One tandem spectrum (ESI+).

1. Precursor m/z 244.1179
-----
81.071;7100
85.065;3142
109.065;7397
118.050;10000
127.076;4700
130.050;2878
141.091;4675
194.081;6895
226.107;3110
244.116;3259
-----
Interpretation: Likely formula C11H17NO5 ([M+H]+, ion C11H18NO5+). Confidence 0.87. Elutes at 183 s.
Peaks:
  244.116 precursor
  226.107 C11H16NO4+ loss of H2O
  194.081 C10H12NO3+ loss of CH6O2
  141.091 C8H13O2+ loss of C3H5NO3
  130.050 C5H8NO3+ loss of C6H10O2
  127.076 C7H11O2+ loss of C4H7NO3
  118.050 C4H8NO3+ loss of C7H10O2
  109.065 C7H9O+ loss of C4H9NO4
  85.065 C5H9O+ loss of C6H9NO4
  81.071 C6H9+ loss of C5H9NO5

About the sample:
Source given for the study: environmental samples
MS platform: Q Exactive
Preparation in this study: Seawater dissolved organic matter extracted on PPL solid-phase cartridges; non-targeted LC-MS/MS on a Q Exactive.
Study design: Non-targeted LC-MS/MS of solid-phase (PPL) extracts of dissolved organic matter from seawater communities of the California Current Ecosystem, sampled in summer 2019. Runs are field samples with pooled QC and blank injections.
Extract: PPL solid-phase extraction
Material: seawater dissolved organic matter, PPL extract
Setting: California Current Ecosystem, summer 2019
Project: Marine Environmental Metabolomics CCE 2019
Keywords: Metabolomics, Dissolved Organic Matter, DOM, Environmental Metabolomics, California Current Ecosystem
